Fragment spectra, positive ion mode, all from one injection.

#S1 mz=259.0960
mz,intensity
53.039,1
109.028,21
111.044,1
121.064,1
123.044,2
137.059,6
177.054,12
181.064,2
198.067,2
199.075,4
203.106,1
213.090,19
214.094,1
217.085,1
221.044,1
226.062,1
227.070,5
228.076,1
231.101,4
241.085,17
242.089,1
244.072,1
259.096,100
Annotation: The ion is C15H15O4+. RT 244 s.
Annotated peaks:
- 259.096 = C15H15O4+ precursor
- 241.085 = C15H13O3+ loss of H2O
- 231.101 = C14H15O3+ loss of CO
- 227.070 = C14H11O3+ loss of CH4O
- 217.085 = C13H13O3+ loss of C2H2O
- 213.090 = C14H13O2+ loss of CH2O2
- 203.106 = C13H15O2+ loss of C2O2
- 199.075 = C13H11O2+ loss of C2H4O2
- 198.067 = C13H10O2+•
- 181.064 = C13H9O+ loss of C2H6O3
- 177.054 = C10H9O3+ loss of C5H6O
- 137.059 = C8H9O2+ loss of C7H6O2
- 123.044 = C7H7O2+ loss of C8H8O2
- 121.064 = C8H9O+ loss of C7H6O3
- 111.044 = C6H7O2+ loss of C9H8O2
- 109.028 = C6H5O2+ loss of C9H10O2
- 53.039 = C4H5+

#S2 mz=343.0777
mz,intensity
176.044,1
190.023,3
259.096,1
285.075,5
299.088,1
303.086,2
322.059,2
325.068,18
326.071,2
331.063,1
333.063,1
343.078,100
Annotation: The ion is C16H16NaO7+. RT 244 s.
Annotated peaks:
- 343.078 = C16H16NaO7+ precursor
- 325.068 = C16H14NaO6+ loss of H2O
- 303.086 = C16H15O6+ loss of HNaO
- 299.088 = C15H16NaO5+ loss of CO2
- 285.075 = C16H13O5+ loss of H3NaO2
- 259.096 = C15H15O4+ loss of CHNaO3
- 190.023 = C8H7NaO4+•

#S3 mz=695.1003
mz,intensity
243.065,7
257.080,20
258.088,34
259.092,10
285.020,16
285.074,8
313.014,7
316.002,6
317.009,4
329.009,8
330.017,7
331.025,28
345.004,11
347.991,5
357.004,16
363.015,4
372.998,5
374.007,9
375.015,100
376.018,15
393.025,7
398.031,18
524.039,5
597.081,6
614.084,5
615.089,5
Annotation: No confident match or formula. RT 246 s.

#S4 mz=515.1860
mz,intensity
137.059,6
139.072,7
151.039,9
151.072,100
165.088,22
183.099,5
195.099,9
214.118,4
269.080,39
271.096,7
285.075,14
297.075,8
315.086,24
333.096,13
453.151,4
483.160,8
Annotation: Unknown. RT 247 s.

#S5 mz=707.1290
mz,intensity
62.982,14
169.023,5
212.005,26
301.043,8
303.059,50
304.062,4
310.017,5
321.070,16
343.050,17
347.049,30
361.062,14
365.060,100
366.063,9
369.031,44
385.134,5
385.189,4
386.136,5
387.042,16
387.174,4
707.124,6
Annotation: No confident match or formula. RT 248 s.

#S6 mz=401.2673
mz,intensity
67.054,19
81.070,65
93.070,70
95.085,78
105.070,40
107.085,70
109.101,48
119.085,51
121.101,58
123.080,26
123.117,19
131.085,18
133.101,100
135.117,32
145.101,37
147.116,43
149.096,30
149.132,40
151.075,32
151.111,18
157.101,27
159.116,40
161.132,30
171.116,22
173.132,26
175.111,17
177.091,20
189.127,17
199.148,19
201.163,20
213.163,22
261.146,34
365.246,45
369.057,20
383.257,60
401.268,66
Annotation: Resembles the [M+H]+ spectrum of terpestacin (CC1=CCC2(C)C(=O)C(=O)C(=C(C)CO)C2CCC(C)C(O)CCC(C)=CCC1, m/z 403.2843); the precursor differs by -H2. Formula C25H36O4, [M+H]+. Likely change: two fewer hydrogens (one more ring or double bond). The scaffold is a hypothesis. RT 249 s.
Annotated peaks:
- 401.268 = C25H37O4+ precursor
- 383.257 = C25H35O3+ loss of H2O
- 365.246 = C25H33O2+ loss of 2 H2O
- 199.148 = C15H19+
- 189.127 = C13H17O+
- 177.091 = C11H13O2+
- 175.111 = C12H15O+
- 173.132 = C13H17+
- 171.116 = C13H15+
- 161.132 = C12H17+
- 159.116 = C12H15+
- 157.101 = C12H13+
- 151.075 = C9H11O2+
- 149.132 = C11H17+
- 149.096 = C10H13O+
- 147.116 = C11H15+
- 145.101 = C11H13+
- 135.117 = C10H15+
- 133.101 = C10H13+
- 131.085 = C10H11+
- 123.117 = C9H15+
- 123.080 = C8H11O+
- 119.085 = C9H11+
- 109.101 = C8H13+
- 107.085 = C8H11+
- 105.070 = C8H9+
- 95.085 = C7H11+
- 93.070 = C7H9+
- 81.070 = C6H9+

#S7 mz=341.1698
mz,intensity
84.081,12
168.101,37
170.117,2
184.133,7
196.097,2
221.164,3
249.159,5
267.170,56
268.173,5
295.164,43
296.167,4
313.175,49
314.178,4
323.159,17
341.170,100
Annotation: C16H25N2O6+; most likely C16H24N2O6 as [M+H]+. No structure assigned. RT 250 s.
Annotated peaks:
- 341.170 = C16H25N2O6+ precursor
- 323.159 = C16H23N2O5+ loss of H2O
- 313.175 = C15H25N2O5+ loss of CO
- 295.164 = C15H23N2O4+ loss of CH2O2
- 267.170 = C14H23N2O3+ loss of C2H2O3
- 249.159 = C14H21N2O2+ loss of C2H4O4
- 221.164 = C13H21N2O+ loss of C3H4O5
- 196.097 = C10H14NO3+ loss of C6H11NO3
- 184.133 = C10H18NO2+ loss of C6H7NO4
- 170.117 = C9H16NO2+ loss of C7H9NO4
- 168.101 = C9H14NO2+ loss of C7H11NO4
- 84.081 = C5H10N+

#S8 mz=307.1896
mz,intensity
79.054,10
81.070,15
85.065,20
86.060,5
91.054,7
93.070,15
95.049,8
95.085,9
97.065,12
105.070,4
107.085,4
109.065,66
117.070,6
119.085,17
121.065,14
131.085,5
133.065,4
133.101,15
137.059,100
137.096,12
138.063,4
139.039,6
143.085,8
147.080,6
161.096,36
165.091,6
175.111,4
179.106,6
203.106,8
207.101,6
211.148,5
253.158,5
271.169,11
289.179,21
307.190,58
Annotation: The ion is C18H27O4+. RT 255 s.
Annotated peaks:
- 307.190 = C18H27O4+ precursor
- 289.179 = C18H25O3+ loss of H2O
- 271.169 = C18H23O2+ loss of 2 H2O
- 253.158 = C18H21O+ loss of 3 H2O
- 211.148 = C16H19+ loss of C2H8O4
- 207.101 = C12H15O3+ loss of C6H12O
- 203.106 = C13H15O2+ loss of C5H12O2
- 179.106 = C11H15O2+ loss of C7H12O2
- 175.111 = C12H15O+ loss of C6H12O3
- 165.091 = C10H13O2+ loss of C8H14O2
- 161.096 = C11H13O+ loss of C7H14O3
- 147.080 = C10H11O+ loss of C8H16O3
- 143.085 = C11H11+ loss of C7H16O4
- 139.039 = C7H7O3+ loss of C11H20O
- 137.096 = C9H13O+ loss of C9H14O3
- 137.059 = C8H9O2+ loss of C10H18O2
- 133.101 = C10H13+ loss of C8H14O4
- 133.065 = C9H9O+ loss of C9H18O3
- 131.085 = C10H11+ loss of C8H16O4
- 121.065 = C8H9O+ loss of C10H18O3
- 119.085 = C9H11+ loss of C9H16O4
- 117.070 = C9H9+ loss of C9H18O4
- 109.065 = C7H9O+ loss of C11H18O3
- 107.085 = C8H11+
- 105.070 = C8H9+
- 97.065 = C6H9O+
- 95.085 = C7H11+
- 95.049 = C6H7O+
- 93.070 = C7H9+
- 91.054 = C7H7+
- 85.065 = C5H9O+
- 81.070 = C6H9+
- 79.054 = C6H7+

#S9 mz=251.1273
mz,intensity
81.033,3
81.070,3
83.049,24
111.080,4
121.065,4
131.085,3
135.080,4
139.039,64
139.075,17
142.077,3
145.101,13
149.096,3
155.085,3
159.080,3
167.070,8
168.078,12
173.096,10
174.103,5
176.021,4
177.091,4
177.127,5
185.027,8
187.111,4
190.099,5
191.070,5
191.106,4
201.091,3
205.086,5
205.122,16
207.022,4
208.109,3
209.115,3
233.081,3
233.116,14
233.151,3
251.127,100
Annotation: C14H19O4+; most likely C14H18O4 as [M+H]+. No structure assigned. Likely class: Pyrans. RT 257 s.
Annotated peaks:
- 251.127 = C14H19O4+ precursor
- 233.116 = C14H17O3+ loss of H2O
- 205.122 = C13H17O2+ loss of CH2O2
- 205.086 = C12H13O3+ loss of C2H6O
- 201.091 = C13H13O2+ loss of CH6O2
- 191.106 = C12H15O2+ loss of C2H4O2
- 191.070 = C11H11O3+ loss of C3H8O
- 187.111 = C13H15O+ loss of CH2O2 + H2O
- 177.127 = C12H17O+ loss of C2H2O3
- 177.091 = C11H13O2+ loss of C3H6O2
- 173.096 = C12H13O+ loss of C2H6O3
- 168.078 = C9H12O3+•
- 167.070 = C9H11O3+ loss of C5H8O
- 159.080 = C11H11O+ loss of C3H8O3
- 155.085 = C12H11+ loss of C2H8O4
- 149.096 = C10H13O+ loss of C4H6O3
- 145.101 = C11H13+ loss of C3H6O4
- 139.075 = C8H11O2+ loss of C6H8O2
- 139.039 = C7H7O3+ loss of C7H12O
- 135.080 = C9H11O+ loss of C5H8O3
- 131.085 = C10H11+ loss of C4H8O4
- 121.065 = C8H9O+ loss of C6H10O3
- 111.080 = C7H11O+ loss of C7H8O3
- 83.049 = C5H7O+ loss of C9H12O3
- 81.070 = C6H9+ loss of C8H10O4
- 81.033 = C5H5O+ loss of C9H14O3

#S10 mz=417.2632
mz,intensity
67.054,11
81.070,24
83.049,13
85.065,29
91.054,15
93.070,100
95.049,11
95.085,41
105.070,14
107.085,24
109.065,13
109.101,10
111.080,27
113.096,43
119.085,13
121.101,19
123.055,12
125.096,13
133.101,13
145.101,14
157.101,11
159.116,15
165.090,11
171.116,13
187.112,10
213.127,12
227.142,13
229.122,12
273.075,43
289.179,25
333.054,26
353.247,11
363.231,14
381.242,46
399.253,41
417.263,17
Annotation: The ion is C25H37O5+. RT 260 s.
Annotated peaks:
- 417.263 = C25H37O5+ precursor
- 399.253 = C25H35O4+ loss of H2O
- 381.242 = C25H33O3+ loss of 2 H2O
- 363.231 = C25H31O2+ loss of 3 H2O
- 353.247 = C24H33O2+ loss of CH2O2 + H2O
- 289.179 = C18H25O3+ loss of C7H12O2
- 229.122 = C15H17O2+ loss of C10H20O3
- 227.142 = C16H19O+ loss of C9H18O4
- 213.127 = C15H17O+
- 187.112 = C13H15O+
- 171.116 = C13H15+
- 165.090 = C10H13O2+
- 159.116 = C12H15+
- 157.101 = C12H13+
- 145.101 = C11H13+
- 133.101 = C10H13+
- 125.096 = C8H13O+
- 119.085 = C9H11+
- 113.096 = C7H13O+
- 111.080 = C7H11O+
- 109.101 = C8H13+
- 109.065 = C7H9O+
- 107.085 = C8H11+
- 105.070 = C8H9+
- 95.085 = C7H11+
- 95.049 = C6H7O+
- 93.070 = C7H9+
- 91.054 = C7H7+
- 85.065 = C5H9O+
- 83.049 = C5H7O+
- 81.070 = C6H9+
- 67.054 = C5H7+

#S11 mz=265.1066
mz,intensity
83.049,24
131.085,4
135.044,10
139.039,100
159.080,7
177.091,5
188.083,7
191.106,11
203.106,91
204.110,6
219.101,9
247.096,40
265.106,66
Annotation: The ion is C14H17O5+. RT 261 s.
Annotated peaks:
- 265.106 = C14H17O5+ precursor
- 247.096 = C14H15O4+ loss of H2O
- 219.101 = C13H15O3+ loss of CH2O2
- 203.106 = C13H15O2+ loss of CH2O3
- 191.106 = C12H15O2+ loss of C2H2O3
- 177.091 = C11H13O2+ loss of C3H4O3
- 159.080 = C11H11O+ loss of C3H6O4
- 139.039 = C7H7O3+ loss of C7H10O2
- 135.044 = C8H7O2+ loss of C6H10O3
- 131.085 = C10H11+ loss of C4H6O5
- 83.049 = C5H7O+ loss of C9H10O4

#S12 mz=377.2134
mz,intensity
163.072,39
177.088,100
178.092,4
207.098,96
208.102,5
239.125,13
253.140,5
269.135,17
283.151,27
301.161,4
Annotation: Level 2: C14H28N6O6 | [M+H]+ | COCN(COC)c1nc(N(CO)COC)nc(N(COC)COC)n1. RT 261 s.
Annotated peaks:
- 301.161 = C11H21N6O4+ loss of C3H8O2
- 283.151 = C11H19N6O3+ loss of C3H10O3
- 207.098 = C8H11N6O+ loss of C6H18O5
- 177.088 = C7H9N6+
- 163.072 = C6H7N6+

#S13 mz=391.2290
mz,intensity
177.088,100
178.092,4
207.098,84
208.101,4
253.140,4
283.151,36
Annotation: Putatively Hexa(methoxymethyl)melamine (C15H30N6O6, [M+H]+): COCN(COC)c1nc(N(COC)COC)nc(N(COC)COC)n1 No standard was run, so an isomer is possible. RT 262 s.
Annotated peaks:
- 207.098 = C8H11N6O+ loss of C7H20O5
- 177.088 = C7H9N6+

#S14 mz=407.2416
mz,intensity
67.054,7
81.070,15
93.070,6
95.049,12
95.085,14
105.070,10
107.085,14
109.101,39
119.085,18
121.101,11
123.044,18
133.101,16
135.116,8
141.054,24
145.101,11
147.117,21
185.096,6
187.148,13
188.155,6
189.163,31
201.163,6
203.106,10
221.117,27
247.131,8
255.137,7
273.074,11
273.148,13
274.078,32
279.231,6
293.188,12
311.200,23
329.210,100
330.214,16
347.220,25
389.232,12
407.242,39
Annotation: C23H35O6+; most likely C23H34O6 as [M+H]+. No structure assigned. RT 264 s.
Annotated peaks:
- 407.242 = C23H35O6+ precursor
- 389.232 = C23H33O5+ loss of H2O
- 347.220 = C21H31O4+ loss of C2H4O2
- 329.210 = C21H29O3+ loss of C2H6O3
- 311.200 = C21H27O2+ loss of C2H8O4
- 279.231 = C18H31O2+ loss of C5H4O4
- 273.148 = C17H21O3+ loss of C6H14O3
- 221.117 = C13H17O3+ loss of C10H18O3
- 203.106 = C13H15O2+
- 201.163 = C15H21+
- 189.163 = C14H21+
- 187.148 = C14H19+
- 185.096 = C13H13O+
- 147.117 = C11H15+
- 145.101 = C11H13+
- 141.054 = C7H9O3+
- 135.116 = C10H15+
- 133.101 = C10H13+
- 123.044 = C7H7O2+
- 119.085 = C9H11+
- 109.101 = C8H13+
- 107.085 = C8H11+
- 105.070 = C8H9+
- 95.085 = C7H11+
- 95.049 = C6H7O+
- 93.070 = C7H9+
- 81.070 = C6H9+
- 67.054 = C5H7+

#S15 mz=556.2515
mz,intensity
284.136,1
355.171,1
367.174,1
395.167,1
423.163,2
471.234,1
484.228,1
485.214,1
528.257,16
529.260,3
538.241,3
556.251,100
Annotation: C29H35N5NaO5+; most likely C29H35N5O5 as [M+Na]+. No structure assigned. RT 266 s.
Annotated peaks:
- 556.251 = C29H35N5NaO5+ precursor
- 538.241 = C29H33N5NaO4+ loss of H2O
- 528.257 = C28H35N5NaO4+ loss of CO
- 485.214 = C26H30N4NaO4+ loss of C3H5NO
- 471.234 = C26H32N4NaO3+ loss of C3H3NO2
- 423.163 = C20H24N4NaO5+ loss of C9H11N
- 395.167 = C19H24N4NaO4+ loss of C10H11NO
- 367.174 = C18H24N4NaO3+ loss of C11H11NO2

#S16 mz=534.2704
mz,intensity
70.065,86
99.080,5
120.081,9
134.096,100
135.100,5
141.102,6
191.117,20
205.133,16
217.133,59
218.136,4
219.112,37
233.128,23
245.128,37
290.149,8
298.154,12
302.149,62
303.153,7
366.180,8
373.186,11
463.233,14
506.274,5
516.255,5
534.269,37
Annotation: C29H36N5O5+; most likely C29H35N5O5 as [M+H]+. No structure assigned. Likely class: Carboxylic acids and derivatives. RT 266 s.
Chance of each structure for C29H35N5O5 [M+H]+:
- CC1NC(=O)C(Cc2ccccc2)N(C)C(=O)CNC(=O)C(Cc2ccccc2)NC(=O)C2CCCN2C1=O (in silico) (0.20)
- other (0.80)
Annotated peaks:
- 534.269 = C29H36N5O5+ precursor
- 506.274 = C28H36N5O4+ loss of CO
- 463.233 = C26H31N4O4+ loss of C3H5NO
- 373.186 = C19H25N4O4+ loss of C10H11NO
- 366.180 = C21H24N3O3+ loss of C8H12N2O2
- 302.149 = C16H20N3O3+
- 298.154 = C17H20N3O2+
- 290.149 = C15H20N3O3+
- 245.128 = C14H17N2O2+
- 233.128 = C13H17N2O2+
- 219.112 = C12H15N2O2+
- 217.133 = C13H17N2O+
- 205.133 = C12H17N2O+
- 191.117 = C11H15N2O+
- 141.102 = C7H13N2O+
- 134.096 = C9H12N+
- 120.081 = C8H10N+
- 99.080 = C6H11O+
- 70.065 = C4H8N+

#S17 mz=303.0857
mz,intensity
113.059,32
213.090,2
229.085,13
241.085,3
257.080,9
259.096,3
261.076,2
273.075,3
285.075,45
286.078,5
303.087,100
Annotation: The ion is C16H15O6+. RT 267 s.
Annotated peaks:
- 303.087 = C16H15O6+ precursor
- 285.075 = C16H13O5+ loss of H2O
- 273.075 = C15H13O5+ loss of CH2O
- 261.076 = C14H13O5+ loss of C2H2O
- 259.096 = C15H15O4+ loss of CO2
- 257.080 = C15H13O4+ loss of CH2O2
- 241.085 = C15H13O3+ loss of CH2O3
- 229.085 = C14H13O3+ loss of C2H2O3
- 213.090 = C14H13O2+ loss of C2H2O4
- 113.059 = C6H9O2+ loss of C10H6O4

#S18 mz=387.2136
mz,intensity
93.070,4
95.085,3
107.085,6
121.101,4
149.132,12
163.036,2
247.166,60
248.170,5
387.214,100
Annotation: C21H32NaO5+; most likely C21H32O5 as [M+Na]+. No structure assigned. RT 268 s.
Chance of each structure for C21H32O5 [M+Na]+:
- Talarolutin B, CC1CC(=O)C2=C(O1)OC1(C)CCC3C(C)(C)C(O)CC(O)C3(C)C1C2 (0.19)
- Tricycloalternarene E, CC(CO)CCCC(C)C1=CCC2(C)OC3=C(CC12O)C(=O)C(O)CC3 (0.04)
- Tricycloalternarene 6b, CC(CCC(O)C(C)(C)O)C1=CCC2(C)OC3=C(CC12)C(=O)C(O)CC3 (0.03)
- Tricycloalternarene 6a, CC(CCC(O)C(C)(C)O)C1=CCC2(C)OC3=C(CC12)C(=O)CCC3O (0.03)
- other (0.71)
Annotated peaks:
- 387.214 = C21H32NaO5+ precursor
- 247.166 = C14H24NaO2+ loss of C7H8O3
- 163.036 = C7H8NaO3+
- 149.132 = C11H17+
- 107.085 = C8H11+
- 95.085 = C7H11+
- 93.070 = C7H9+

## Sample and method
Organism or sample type: Alternaria
Instrument: Q Exactive
Sample: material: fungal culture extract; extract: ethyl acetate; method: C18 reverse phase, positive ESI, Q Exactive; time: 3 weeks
Title: Chemical and Genetic Fungal Diversity
Accession: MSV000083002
